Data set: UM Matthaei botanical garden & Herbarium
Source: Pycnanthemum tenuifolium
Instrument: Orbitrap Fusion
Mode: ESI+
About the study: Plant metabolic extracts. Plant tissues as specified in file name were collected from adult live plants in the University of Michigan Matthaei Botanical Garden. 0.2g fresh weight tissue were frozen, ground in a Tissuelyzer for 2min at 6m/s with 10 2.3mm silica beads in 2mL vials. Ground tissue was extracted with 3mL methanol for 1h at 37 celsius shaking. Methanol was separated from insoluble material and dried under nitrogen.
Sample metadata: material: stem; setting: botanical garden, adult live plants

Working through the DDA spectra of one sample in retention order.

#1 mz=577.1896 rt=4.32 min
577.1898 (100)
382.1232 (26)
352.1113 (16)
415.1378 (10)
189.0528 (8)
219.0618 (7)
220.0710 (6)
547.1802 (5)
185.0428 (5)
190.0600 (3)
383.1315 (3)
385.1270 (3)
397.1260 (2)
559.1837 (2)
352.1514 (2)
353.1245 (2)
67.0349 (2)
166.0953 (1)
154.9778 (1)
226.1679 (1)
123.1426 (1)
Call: C26H34NaO13+; most likely C26H34O13 as [M+Na]+. No structure assigned. Estimated probability 0.99.
Annotated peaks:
  m/z 185.0428 C6H10NaO5+
  m/z 189.0528 C9H10NaO3+
  m/z 190.0600 C9H11NaO3+•
  m/z 220.0710 C10H13NaO4+•
  m/z 353.1245 C17H21O8+
  m/z 382.1232 C16H23NaO9+•
  m/z 383.1315 C16H24NaO9+
  m/z 397.1260 C20H22NaO7+
  m/z 415.1378 C20H24NaO8+
  m/z 547.1802 C25H32NaO12+
  m/z 577.1898 C26H34NaO13+ precursor

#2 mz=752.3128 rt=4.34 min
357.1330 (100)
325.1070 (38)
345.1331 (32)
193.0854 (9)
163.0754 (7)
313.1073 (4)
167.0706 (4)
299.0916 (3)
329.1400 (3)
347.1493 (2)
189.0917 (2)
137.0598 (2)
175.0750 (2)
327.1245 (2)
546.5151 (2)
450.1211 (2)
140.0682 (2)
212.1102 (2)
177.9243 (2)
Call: C36H50NO16+; most likely C36H46O16 as [M+NH4]+. No structure assigned. Estimated probability 0.90.
Annotated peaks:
  m/z 163.0754 C10H11O2+
  m/z 193.0854 C11H13O3+
  m/z 313.1073 C18H17O5+
  m/z 325.1070 C19H17O5+
  m/z 345.1331 C19H21O6+
  m/z 357.1330 C20H21O6+

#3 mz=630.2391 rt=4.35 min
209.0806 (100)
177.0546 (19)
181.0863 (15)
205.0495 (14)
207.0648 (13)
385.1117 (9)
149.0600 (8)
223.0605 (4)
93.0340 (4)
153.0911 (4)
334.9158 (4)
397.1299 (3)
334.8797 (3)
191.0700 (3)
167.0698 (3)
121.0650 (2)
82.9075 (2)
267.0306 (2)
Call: C28H40NO15+; most likely C28H36O15 as [M+NH4]+. No structure assigned. Estimated probability 0.96.
Annotated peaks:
  m/z 93.0340 C6H5O+
  m/z 149.0600 C9H9O2+
  m/z 177.0546 C10H9O3+
  m/z 181.0863 C10H13O3+
  m/z 205.0495 C11H9O4+
  m/z 207.0648 C11H11O4+
  m/z 209.0806 C11H13O4+
  m/z 223.0605 C11H11O5+
  m/z 385.1117 C17H21O10+

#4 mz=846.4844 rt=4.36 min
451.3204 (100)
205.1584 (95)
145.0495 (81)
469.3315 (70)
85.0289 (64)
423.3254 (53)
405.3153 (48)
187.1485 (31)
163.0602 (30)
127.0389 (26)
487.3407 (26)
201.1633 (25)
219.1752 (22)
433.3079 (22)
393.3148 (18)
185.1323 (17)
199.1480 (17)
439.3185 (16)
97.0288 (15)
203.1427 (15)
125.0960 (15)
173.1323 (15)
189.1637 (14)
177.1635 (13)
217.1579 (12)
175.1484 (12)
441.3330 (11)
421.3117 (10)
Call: C42H72NO16+; most likely C42H68O16 as [M+NH4]+. No structure assigned. Estimated probability 0.99.
Annotated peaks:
  m/z 85.0289 C4H5O2+
  m/z 97.0288 C5H5O2+
  m/z 125.0960 C8H13O+
  m/z 127.0389 C6H7O3+
  m/z 145.0495 C6H9O4+
  m/z 163.0602 C6H11O5+
  m/z 173.1323 C13H17+
  m/z 175.1484 C13H19+
  m/z 177.1635 C13H21+
  m/z 185.1323 C14H17+
  m/z 187.1485 C14H19+
  m/z 189.1637 C14H21+
  m/z 199.1480 C15H19+
  m/z 201.1633 C15H21+
  m/z 203.1427 C14H19O+
  m/z 205.1584 C14H21O+
  m/z 217.1579 C15H21O+
  m/z 219.1752 C15H23O+
  m/z 393.3148 C28H41O+
  m/z 405.3153 C29H41O+
  m/z 421.3117 C29H41O2+
  m/z 423.3254 C29H43O2+
  m/z 451.3204 C30H43O3+
  m/z 469.3315 C30H45O4+
  m/z 487.3407 C30H47O5+

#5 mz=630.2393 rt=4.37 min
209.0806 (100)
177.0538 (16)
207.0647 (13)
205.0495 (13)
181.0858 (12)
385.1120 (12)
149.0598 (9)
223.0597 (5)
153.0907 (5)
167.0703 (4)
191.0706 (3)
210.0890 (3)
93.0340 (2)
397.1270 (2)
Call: C28H40NO15+; most likely C28H36O15 as [M+NH4]+. No structure assigned. Estimated probability 0.96.
Annotated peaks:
  m/z 149.0598 C9H9O2+
  m/z 153.0907 C9H13O2+
  m/z 181.0858 C10H13O3+
  m/z 205.0495 C11H9O4+
  m/z 207.0647 C11H11O4+
  m/z 209.0806 C11H13O4+
  m/z 223.0597 C11H11O5+
  m/z 385.1120 C17H21O10+

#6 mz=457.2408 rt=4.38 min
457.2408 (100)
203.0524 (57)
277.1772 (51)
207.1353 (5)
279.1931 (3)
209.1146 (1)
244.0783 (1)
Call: C21H38NaO9+; most likely C21H38O9 as [M+Na]+. No structure assigned. Estimated probability 0.99.
Annotated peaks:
  m/z 203.0524 C6H12NaO6+
  m/z 207.1353 C11H20NaO2+
  m/z 277.1772 C15H26NaO3+
  m/z 279.1931 C15H28NaO3+
  m/z 457.2408 C21H38NaO9+ precursor

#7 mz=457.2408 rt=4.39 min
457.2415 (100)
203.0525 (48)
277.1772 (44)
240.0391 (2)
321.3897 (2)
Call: The ion is C21H38NaO9+. Estimated probability 0.97.
Annotated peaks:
  m/z 203.0525 C6H12NaO6+
  m/z 277.1772 C15H26NaO3+
  m/z 457.2415 C21H38NaO9+ precursor

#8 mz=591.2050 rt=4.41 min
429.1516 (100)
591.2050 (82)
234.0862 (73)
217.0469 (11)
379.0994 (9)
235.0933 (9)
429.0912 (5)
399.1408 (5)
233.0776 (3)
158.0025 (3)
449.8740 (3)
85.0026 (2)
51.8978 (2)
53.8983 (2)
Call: C27H36NaO13+; most likely C27H36O13 as [M+Na]+. No structure assigned. Estimated probability 0.99.
Annotated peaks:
  m/z 217.0469 C10H10NaO4+
  m/z 234.0862 C11H15NaO4+•
  m/z 235.0933 C11H16NaO4+
  m/z 379.0994 C16H20NaO9+
  m/z 399.1408 C20H24NaO7+
  m/z 429.1516 C21H26NaO8+
  m/z 591.2050 C27H36NaO13+ precursor
Chance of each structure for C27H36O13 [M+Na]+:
  COc1cc(C(=O)C(CO)Oc2c(OC)cc(CCCO)cc2OC)ccc1OC1OC(CO)C(O)C(O)C1O (in silico) (19%)
  none of these (81%)

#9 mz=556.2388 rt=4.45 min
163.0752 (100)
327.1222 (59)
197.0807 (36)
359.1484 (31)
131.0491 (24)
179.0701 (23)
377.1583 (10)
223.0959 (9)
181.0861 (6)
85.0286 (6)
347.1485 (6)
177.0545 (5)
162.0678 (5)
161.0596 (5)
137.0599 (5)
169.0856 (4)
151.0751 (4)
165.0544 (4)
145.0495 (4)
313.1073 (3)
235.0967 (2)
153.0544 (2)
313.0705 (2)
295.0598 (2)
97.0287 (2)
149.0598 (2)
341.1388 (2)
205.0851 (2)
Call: C26H38NO12+; most likely C26H34O12 as [M+NH4]+. No structure assigned. Likely class: Lignan glycosides. Estimated probability 0.99.
Annotated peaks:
  m/z 85.0286 C4H5O2+
  m/z 131.0491 C9H7O+
  m/z 137.0599 C8H9O2+
  m/z 161.0596 C10H9O2+
  m/z 163.0752 C10H11O2+
  m/z 169.0856 C9H13O3+
  m/z 177.0545 C10H9O3+
  m/z 179.0701 C10H11O3+
  m/z 181.0861 C10H13O3+
  m/z 197.0807 C10H13O4+
  m/z 223.0959 C12H15O4+
  m/z 347.1485 C19H23O6+
  m/z 359.1484 C20H23O6+
  m/z 377.1583 C20H25O7+

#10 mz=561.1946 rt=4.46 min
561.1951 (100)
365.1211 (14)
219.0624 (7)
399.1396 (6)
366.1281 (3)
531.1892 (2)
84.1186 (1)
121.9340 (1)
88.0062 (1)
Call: C26H34NaO12+; most likely C26H34O12 as [M+Na]+. No structure assigned. Estimated probability 0.97.
Annotated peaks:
  m/z 219.0624 C10H12NaO4+
  m/z 365.1211 C16H22NaO8+
  m/z 366.1281 C16H23NaO8+•
  m/z 561.1951 C26H34NaO12+ precursor

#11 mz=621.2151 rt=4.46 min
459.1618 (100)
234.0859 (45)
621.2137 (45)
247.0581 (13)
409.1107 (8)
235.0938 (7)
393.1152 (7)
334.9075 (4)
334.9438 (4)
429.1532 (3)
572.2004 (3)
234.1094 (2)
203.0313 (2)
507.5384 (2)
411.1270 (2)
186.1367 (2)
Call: C28H38NaO14+; most likely C28H38O14 as [M+Na]+. No structure assigned. Estimated probability 0.99.
Annotated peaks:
  m/z 234.0859 C11H15NaO4+•
  m/z 235.0938 C11H16NaO4+
  m/z 247.0581 C11H12NaO5+
  m/z 393.1152 C17H22NaO9+
  m/z 409.1107 C17H22NaO10+
  m/z 459.1618 C22H28NaO9+
  m/z 621.2137 C28H38NaO14+ precursor
Chance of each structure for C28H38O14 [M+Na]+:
  COc1cc(CCCO)cc(OC)c1OC(CO)C(=O)c1cc(OC)c(OC2OC(CO)C(O)C(O)C2O)c(OC)c1 (in silico) (13%)
  none of these (87%)

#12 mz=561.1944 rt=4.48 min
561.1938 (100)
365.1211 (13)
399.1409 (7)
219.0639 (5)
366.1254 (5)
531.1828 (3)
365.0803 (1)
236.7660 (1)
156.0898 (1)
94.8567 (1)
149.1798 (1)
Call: C26H34NaO12+; most likely C26H34O12 as [M+Na]+. No structure assigned. Estimated probability 0.96.
Annotated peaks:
  m/z 219.0639 C10H12NaO4+
  m/z 365.1211 C16H22NaO8+
  m/z 399.1409 C20H24NaO7+
  m/z 531.1828 C25H32NaO11+
  m/z 561.1938 C26H34NaO12+ precursor

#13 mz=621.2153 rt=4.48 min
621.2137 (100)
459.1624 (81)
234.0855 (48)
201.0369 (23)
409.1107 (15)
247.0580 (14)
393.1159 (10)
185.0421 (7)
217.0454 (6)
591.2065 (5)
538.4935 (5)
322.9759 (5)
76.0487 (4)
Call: C28H38NaO14+; most likely C28H38O14 as [M+Na]+. No structure assigned. Estimated probability 0.97.
Annotated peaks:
  m/z 185.0421 C6H10NaO5+
  m/z 201.0369 C6H10NaO6+
  m/z 234.0855 C11H15NaO4+•
  m/z 247.0580 C11H12NaO5+
  m/z 393.1159 C17H22NaO9+
  m/z 409.1107 C17H22NaO10+
  m/z 459.1624 C22H28NaO9+
  m/z 591.2065 C27H36NaO13+
  m/z 621.2137 C28H38NaO14+ precursor
Chance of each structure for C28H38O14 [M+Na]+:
  COc1cc(CCCO)cc(OC)c1OC(CO)C(=O)c1cc(OC)c(OC2OC(CO)C(O)C(O)C2O)c(OC)c1 (in silico) (13%)
  none of these (87%)

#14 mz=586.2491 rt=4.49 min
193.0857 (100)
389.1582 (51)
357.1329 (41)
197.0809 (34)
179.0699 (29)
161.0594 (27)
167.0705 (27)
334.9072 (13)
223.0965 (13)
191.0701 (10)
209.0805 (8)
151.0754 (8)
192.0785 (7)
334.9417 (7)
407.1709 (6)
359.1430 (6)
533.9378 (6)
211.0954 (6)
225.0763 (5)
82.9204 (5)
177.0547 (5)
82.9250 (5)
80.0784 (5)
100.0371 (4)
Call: C27H40NO13+; most likely C27H36O13 as [M+NH4]+. No structure assigned. Estimated probability 0.97.
Annotated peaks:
  m/z 151.0754 C9H11O2+
  m/z 161.0594 C10H9O2+
  m/z 167.0705 C9H11O3+
  m/z 177.0547 C10H9O3+
  m/z 179.0699 C10H11O3+
  m/z 191.0701 C11H11O3+
  m/z 193.0857 C11H13O3+
  m/z 197.0809 C10H13O4+
  m/z 209.0805 C11H13O4+
  m/z 223.0965 C12H15O4+
  m/z 225.0763 C11H13O5+
  m/z 389.1582 C21H25O7+
  m/z 407.1709 C21H27O8+

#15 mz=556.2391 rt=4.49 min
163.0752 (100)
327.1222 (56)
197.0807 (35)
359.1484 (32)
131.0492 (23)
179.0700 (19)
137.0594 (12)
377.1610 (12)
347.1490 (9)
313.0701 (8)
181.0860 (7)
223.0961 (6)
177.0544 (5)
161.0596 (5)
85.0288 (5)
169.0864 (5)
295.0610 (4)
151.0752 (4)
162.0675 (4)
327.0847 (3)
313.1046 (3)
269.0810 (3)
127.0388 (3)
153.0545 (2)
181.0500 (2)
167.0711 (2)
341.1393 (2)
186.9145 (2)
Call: C26H38NO12+; most likely C26H34O12 as [M+NH4]+. No structure assigned. Estimated probability 0.98.
Annotated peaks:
  m/z 85.0288 C4H5O2+
  m/z 131.0492 C9H7O+
  m/z 137.0594 C8H9O2+
  m/z 151.0752 C9H11O2+
  m/z 161.0596 C10H9O2+
  m/z 163.0752 C10H11O2+
  m/z 169.0864 C9H13O3+
  m/z 177.0544 C10H9O3+
  m/z 179.0700 C10H11O3+
  m/z 181.0860 C10H13O3+
  m/z 197.0807 C10H13O4+
  m/z 223.0961 C12H15O4+
  m/z 295.0610 C17H11O5+
  m/z 347.1490 C19H23O6+
  m/z 359.1484 C20H23O6+
  m/z 377.1610 C20H25O7+

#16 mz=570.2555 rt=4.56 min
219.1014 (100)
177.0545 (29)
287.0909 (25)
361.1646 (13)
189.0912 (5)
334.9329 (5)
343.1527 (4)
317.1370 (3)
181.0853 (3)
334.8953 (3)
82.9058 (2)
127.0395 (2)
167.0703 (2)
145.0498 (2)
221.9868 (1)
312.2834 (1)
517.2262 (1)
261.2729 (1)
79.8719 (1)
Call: C27H40NO12+; most likely C27H36O12 as [M+NH4]+. No structure assigned. Estimated probability 0.93.
Annotated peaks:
  m/z 177.0545 C10H9O3+
  m/z 189.0912 C12H13O2+
  m/z 219.1014 C13H15O3+
  m/z 287.0909 C16H15O5+
  m/z 361.1646 C20H25O6+

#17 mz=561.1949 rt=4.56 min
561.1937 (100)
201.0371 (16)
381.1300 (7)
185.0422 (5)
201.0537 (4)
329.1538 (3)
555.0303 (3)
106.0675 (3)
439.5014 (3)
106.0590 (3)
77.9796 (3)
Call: The ion is C26H34NaO12+. Estimated probability 0.94.
Annotated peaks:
  m/z 185.0422 C6H10NaO5+
  m/z 201.0371 C6H10NaO6+
  m/z 329.1538 C23H21O2+
  m/z 381.1300 C20H22NaO6+
  m/z 561.1937 C26H34NaO12+ precursor

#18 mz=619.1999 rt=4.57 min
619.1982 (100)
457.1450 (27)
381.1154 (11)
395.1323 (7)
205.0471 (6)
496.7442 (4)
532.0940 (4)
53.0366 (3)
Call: C28H36NaO14+; most likely C28H36O14 as [M+Na]+. No structure assigned. Estimated probability 0.97.
Annotated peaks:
  m/z 205.0471 C9H10NaO4+
  m/z 381.1154 C16H22NaO9+
  m/z 457.1450 C22H26NaO9+
  m/z 619.1982 C28H36NaO14+ precursor
Chance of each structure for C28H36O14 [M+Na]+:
  COc1cc(C=CC=O)cc(OC)c1OC(CO)C(O)c1cc(OC)c(OC2OC(CO)C(O)C(O)C2O)c(OC)c1 (in silico) (11%)
  none of these (89%)

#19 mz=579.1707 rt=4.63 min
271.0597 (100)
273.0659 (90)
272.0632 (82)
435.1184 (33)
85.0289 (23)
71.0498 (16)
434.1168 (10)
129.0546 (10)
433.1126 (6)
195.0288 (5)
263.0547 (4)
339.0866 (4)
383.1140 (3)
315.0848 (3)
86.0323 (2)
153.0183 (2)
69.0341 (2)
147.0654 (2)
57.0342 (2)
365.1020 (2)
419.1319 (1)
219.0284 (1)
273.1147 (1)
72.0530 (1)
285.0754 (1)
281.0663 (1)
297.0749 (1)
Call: C27H31O14+; most likely C27H30O14 as [M+H]+. No structure assigned. Estimated probability 0.99.
Annotated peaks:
  m/z 71.0498 C4H7O+
  m/z 85.0289 C4H5O2+
  m/z 129.0546 C6H9O3+
  m/z 195.0288 C9H7O5+
  m/z 263.0547 C13H11O6+
  m/z 271.0597 C15H11O5+
  m/z 433.1126 C21H21O10+

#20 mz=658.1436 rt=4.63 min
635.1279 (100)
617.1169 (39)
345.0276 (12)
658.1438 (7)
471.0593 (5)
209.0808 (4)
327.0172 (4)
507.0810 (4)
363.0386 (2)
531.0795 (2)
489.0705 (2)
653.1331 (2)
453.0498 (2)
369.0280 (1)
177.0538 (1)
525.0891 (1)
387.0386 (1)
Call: Unassigned.

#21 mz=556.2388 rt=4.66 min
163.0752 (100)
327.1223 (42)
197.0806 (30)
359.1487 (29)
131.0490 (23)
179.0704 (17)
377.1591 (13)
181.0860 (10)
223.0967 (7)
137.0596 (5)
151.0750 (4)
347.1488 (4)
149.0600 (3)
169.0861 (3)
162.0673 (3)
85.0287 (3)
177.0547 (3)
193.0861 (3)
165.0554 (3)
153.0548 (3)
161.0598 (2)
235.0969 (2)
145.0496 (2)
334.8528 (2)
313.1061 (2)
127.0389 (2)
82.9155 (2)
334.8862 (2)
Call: C26H38NO12+; most likely C26H34O12 as [M+NH4]+. No structure assigned. Estimated probability 0.99.
Annotated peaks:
  m/z 131.0490 C9H7O+
  m/z 137.0596 C8H9O2+
  m/z 151.0750 C9H11O2+
  m/z 163.0752 C10H11O2+
  m/z 179.0704 C10H11O3+
  m/z 181.0860 C10H13O3+
  m/z 197.0806 C10H13O4+
  m/z 223.0967 C12H15O4+
  m/z 359.1487 C20H23O6+
  m/z 377.1591 C20H25O7+

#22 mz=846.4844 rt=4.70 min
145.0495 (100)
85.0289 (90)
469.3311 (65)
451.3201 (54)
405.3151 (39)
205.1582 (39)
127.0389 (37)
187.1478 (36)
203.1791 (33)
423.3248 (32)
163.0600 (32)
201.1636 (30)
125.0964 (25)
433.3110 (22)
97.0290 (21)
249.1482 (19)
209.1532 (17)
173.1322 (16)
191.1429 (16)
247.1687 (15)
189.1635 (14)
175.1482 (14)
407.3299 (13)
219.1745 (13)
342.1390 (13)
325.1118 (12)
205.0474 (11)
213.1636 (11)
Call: C42H72NO16+; most likely C42H68O16 as [M+NH4]+. No structure assigned. Estimated probability 0.99.
Annotated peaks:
  m/z 85.0289 C4H5O2+
  m/z 97.0290 C5H5O2+
  m/z 125.0964 C8H13O+
  m/z 127.0389 C6H7O3+
  m/z 145.0495 C6H9O4+
  m/z 163.0600 C6H11O5+
  m/z 173.1322 C13H17+
  m/z 175.1482 C13H19+
  m/z 187.1478 C14H19+
  m/z 189.1635 C14H21+
  m/z 191.1429 C13H19O+
  m/z 201.1636 C15H21+
  m/z 203.1791 C15H23+
  m/z 205.1582 C14H21O+
  m/z 209.1532 C13H21O2+
  m/z 213.1636 C16H21+
  m/z 219.1745 C15H23O+
  m/z 247.1687 C16H23O2+
  m/z 249.1482 C15H21O3+
  m/z 325.1118 C12H21O10+
  m/z 342.1390 C12H24NO10+
  m/z 405.3151 C29H41O+
  m/z 407.3299 C29H43O+
  m/z 423.3248 C29H43O2+
  m/z 433.3110 C30H41O2+
  m/z 451.3201 C30H43O3+
  m/z 469.3311 C30H45O4+
